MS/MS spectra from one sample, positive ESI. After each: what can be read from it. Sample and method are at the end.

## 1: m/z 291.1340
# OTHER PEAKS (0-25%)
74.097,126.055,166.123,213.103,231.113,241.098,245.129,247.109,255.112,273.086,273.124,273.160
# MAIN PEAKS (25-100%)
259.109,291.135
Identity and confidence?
Ion formula C15H19N2O4+; adduct and structure open. Observed at 1.6 min.
Fragment ions: m/z 74.097 C4H12N+ | m/z 126.055 C6H8NO2+ | m/z 166.123 C10H16NO+ | m/z 213.103 C13H13N2O+ loss of C2H6O3 | m/z 231.113 C13H15N2O2+ loss of C2H4O2 | m/z 241.098 C14H13N2O2+ loss of CH6O2 | m/z 245.129 C14H17N2O2+ loss of CH2O2 | m/z 247.109 C13H15N2O3+ loss of C2H4O | m/z 259.109 C14H15N2O3+ loss of CH4O | m/z 273.124 C15H17N2O3+ loss of H2O | m/z 291.135 C15H19N2O4+ precursor

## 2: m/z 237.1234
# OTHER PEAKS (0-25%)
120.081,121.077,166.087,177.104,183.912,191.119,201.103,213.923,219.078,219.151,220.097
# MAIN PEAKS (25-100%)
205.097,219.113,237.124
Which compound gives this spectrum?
Ion formula C12H17N2O3+; adduct and structure open. Observed at 1.5 min.
Fragment ions: m/z 120.081 C8H10N+ | m/z 121.077 C7H9N2+ | m/z 166.087 C9H12NO2+ loss of C3H5NO | m/z 191.119 C11H15N2O+ loss of CH2O2 | m/z 201.103 C12H13N2O+ loss of 2 H2O | m/z 205.097 C11H13N2O2+ loss of CH4O | m/z 219.113 C12H15N2O2+ loss of H2O | m/z 220.097 C12H14NO3+ loss of NH3 | m/z 237.124 C12H17N2O3+ precursor

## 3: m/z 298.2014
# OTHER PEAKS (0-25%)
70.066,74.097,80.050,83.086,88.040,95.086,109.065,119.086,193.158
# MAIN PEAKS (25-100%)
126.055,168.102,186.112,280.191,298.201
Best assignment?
Ion formula C16H28NO4+; adduct and structure open. Observed at 1.4 min.
Fragment ions: m/z 70.066 C4H8N+ | m/z 74.097 C4H12N+ | m/z 80.050 C5H6N+ | m/z 83.086 C6H11+ | m/z 88.040 C3H6NO2+ | m/z 95.086 C7H11+ | m/z 109.065 C7H9O+ | m/z 119.086 C9H11+ | m/z 126.055 C6H8NO2+ | m/z 168.102 C9H14NO2+ | m/z 186.112 C9H16NO3+ | m/z 280.191 C16H26NO3+ loss of H2O | m/z 298.201 C16H28NO4+ precursor

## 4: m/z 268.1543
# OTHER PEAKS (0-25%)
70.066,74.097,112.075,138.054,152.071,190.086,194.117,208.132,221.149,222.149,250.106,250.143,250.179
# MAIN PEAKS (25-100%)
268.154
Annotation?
Ion formula C14H22NO4+; adduct and structure open. Observed at 1.5 min.
Ranked candidates for C14H21NO4 [M+H]+: Aspersitin, CCC(C)C(=O)C1=C(N)C(C)(O)C(=O)C(C)=C1OC, p=14% | something else, p=86%
Fragment ions: m/z 70.066 C4H8N+ | m/z 74.097 C4H12N+ | m/z 112.075 C6H10NO+ | m/z 138.054 C7H8NO2+ | m/z 152.071 C8H10NO2+ | m/z 190.086 C11H12NO2+ loss of C3H10O2 | m/z 194.117 C11H16NO2+ loss of C3H6O2 | m/z 222.149 C13H20NO2+ loss of CH2O2 | m/z 268.154 C14H22NO4+ precursor

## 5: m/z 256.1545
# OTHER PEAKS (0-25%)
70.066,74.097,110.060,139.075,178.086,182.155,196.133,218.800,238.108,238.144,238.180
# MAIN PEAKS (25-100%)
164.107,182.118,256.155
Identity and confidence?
Ion formula C13H22NO4+; adduct and structure open. Observed at 1.5 min.
Fragment ions: m/z 70.066 C4H8N+ | m/z 110.060 C6H8NO+ | m/z 139.075 C8H11O2+ | m/z 164.107 C10H14NO+ loss of C3H8O3 | m/z 178.086 C10H12NO2+ loss of C3H10O2 | m/z 182.118 C10H16NO2+ loss of C3H6O2 | m/z 182.155 C11H20NO+ loss of C2H2O3 | m/z 196.133 C11H18NO2+ loss of C2H4O2 | m/z 238.144 C13H20NO3+ loss of H2O | m/z 256.155 C13H22NO4+ precursor

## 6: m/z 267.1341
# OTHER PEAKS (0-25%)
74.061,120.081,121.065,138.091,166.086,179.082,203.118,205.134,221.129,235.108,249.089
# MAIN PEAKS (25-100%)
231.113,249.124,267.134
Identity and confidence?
C13H19N2O4+; most likely C13H18N2O4 as [M+H]+. No structure assigned. Observed at 1.6 min.
Fragment ions: m/z 74.061 C3H8NO+ | m/z 120.081 C8H10N+ | m/z 121.065 C8H9O+ | m/z 138.091 C8H12NO+ | m/z 166.086 C9H12NO2+ | m/z 179.082 C9H11N2O2+ loss of C4H8O2 | m/z 203.118 C12H15N2O+ loss of CH2O2 + H2O | m/z 205.134 C12H17N2O+ loss of CH2O3 | m/z 221.129 C12H17N2O2+ loss of CH2O2 | m/z 231.113 C13H15N2O2+ loss of 2 H2O | m/z 235.108 C12H15N2O3+ loss of CH4O | m/z 249.124 C13H17N2O3+ loss of H2O | m/z 267.134 C13H19N2O4+ precursor

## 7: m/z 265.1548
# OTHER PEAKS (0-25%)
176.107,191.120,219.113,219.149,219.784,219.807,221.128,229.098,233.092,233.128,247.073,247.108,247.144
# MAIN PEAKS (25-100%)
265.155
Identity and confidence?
Ion formula C14H21N2O3+; adduct and structure open. Observed at 1.6 min.
Fragment ions: m/z 176.107 C11H14NO+ loss of C3H7NO2 | m/z 219.113 C12H15N2O2+ loss of C2H6O | m/z 219.149 C13H19N2O+ loss of CH2O2 | m/z 221.128 C12H17N2O2+ loss of C2H4O | m/z 233.128 C13H17N2O2+ loss of CH4O | m/z 247.144 C14H19N2O2+ loss of H2O | m/z 265.155 C14H21N2O3+ precursor

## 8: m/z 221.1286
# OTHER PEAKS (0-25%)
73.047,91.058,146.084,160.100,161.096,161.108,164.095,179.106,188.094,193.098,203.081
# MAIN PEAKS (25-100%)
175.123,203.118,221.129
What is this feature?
Ion formula C12H17N2O2+; adduct and structure open. Observed at 1.5 min.
Fragment ions: m/z 146.084 C9H10N2+• | m/z 175.123 C11H15N2+ loss of CH2O2 | m/z 203.118 C12H15N2O+ loss of H2O | m/z 221.129 C12H17N2O2+ precursor

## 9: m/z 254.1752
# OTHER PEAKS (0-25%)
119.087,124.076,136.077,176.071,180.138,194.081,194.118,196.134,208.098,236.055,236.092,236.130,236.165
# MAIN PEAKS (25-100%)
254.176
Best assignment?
Ion formula C14H24NO3+; adduct and structure open. Observed at 1.4 min.
Ranked candidates for C14H23NO3 [M+H]+: 1-(2,5-dimethoxyphenyl)-2-(propan-2-ylamino)propan-1-ol, COc1ccc(OC)c(C(O)C(C)NC(C)C)c1, p=18% | something else, p=82%
Fragment ions: m/z 119.087 C9H11+ | m/z 124.076 C7H10NO+ | m/z 136.077 C8H10NO+ | m/z 180.138 C11H18NO+ loss of C3H6O2 | m/z 194.118 C11H16NO2+ loss of C3H8O | m/z 196.134 C11H18NO2+ loss of C3H6O | m/z 236.165 C14H22NO2+ loss of H2O | m/z 254.176 C14H24NO3+ precursor

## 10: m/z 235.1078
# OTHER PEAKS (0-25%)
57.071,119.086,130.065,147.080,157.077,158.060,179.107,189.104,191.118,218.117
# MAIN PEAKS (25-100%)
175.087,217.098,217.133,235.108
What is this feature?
Ion formula C12H15N2O3+; adduct and structure open. Observed at 1.6 min.
Fragment ions: m/z 57.071 C4H9+ | m/z 119.086 C9H11+ | m/z 130.065 C9H8N+ | m/z 147.080 C10H11O+ loss of C2H4N2O2 | m/z 157.077 C10H9N2+ loss of C2H6O3 | m/z 158.060 C10H8NO+ loss of C2H7NO2 | m/z 175.087 C10H11N2O+ loss of C2H4O2 | m/z 179.107 C11H15O2+ loss of CN2O | m/z 189.104 C11H13N2O+ loss of CH2O2 | m/z 191.118 C11H15N2O+ loss of CO2 | m/z 217.098 C12H13N2O2+ loss of H2O | m/z 235.108 C12H15N2O3+ precursor

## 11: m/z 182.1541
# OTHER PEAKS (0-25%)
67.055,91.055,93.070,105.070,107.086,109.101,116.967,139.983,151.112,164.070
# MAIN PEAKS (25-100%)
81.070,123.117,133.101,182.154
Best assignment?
Ion formula C11H20NO+; adduct and structure open. Observed at 1.5 min.
Fragment ions: m/z 67.055 C5H7+ | m/z 81.070 C6H9+ | m/z 91.055 C7H7+ loss of C4H13NO | m/z 93.070 C7H9+ loss of C4H11NO | m/z 105.070 C8H9+ loss of C3H11NO | m/z 107.086 C8H11+ loss of C3H9NO | m/z 109.101 C8H13+ loss of C3H7NO | m/z 123.117 C9H15+ loss of C2H5NO | m/z 133.101 C10H13+ loss of CH7NO | m/z 151.112 C10H15O+ loss of CH5N | m/z 182.154 C11H20NO+ precursor

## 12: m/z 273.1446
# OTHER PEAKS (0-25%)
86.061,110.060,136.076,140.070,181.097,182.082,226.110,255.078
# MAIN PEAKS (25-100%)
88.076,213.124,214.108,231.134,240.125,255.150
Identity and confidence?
Ion formula C12H21N2O5+; adduct and structure open. Observed at 1.5 min.
Fragment ions: m/z 86.061 C4H8NO+ | m/z 88.076 C4H10NO+ | m/z 110.060 C6H8NO+ | m/z 136.076 C8H10NO+ | m/z 140.070 C7H10NO2+ | m/z 181.097 C9H13N2O2+ loss of C3H8O3 | m/z 182.082 C9H12NO3+ loss of C3H9NO2 | m/z 213.124 C10H17N2O3+ loss of C2H4O2 | m/z 214.108 C10H16NO4+ loss of C2H5NO | m/z 231.134 C10H19N2O4+ loss of C2H2O

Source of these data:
Source given for the study: environmental samples
Mass spectrometer: Q Exactive HF
Preparation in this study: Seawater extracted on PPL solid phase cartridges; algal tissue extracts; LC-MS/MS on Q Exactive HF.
Sample: setting: kelp forest site 2; extract: PPL solid phase extraction; material: seawater dissolved organic matter; water position: Mid_water
Title: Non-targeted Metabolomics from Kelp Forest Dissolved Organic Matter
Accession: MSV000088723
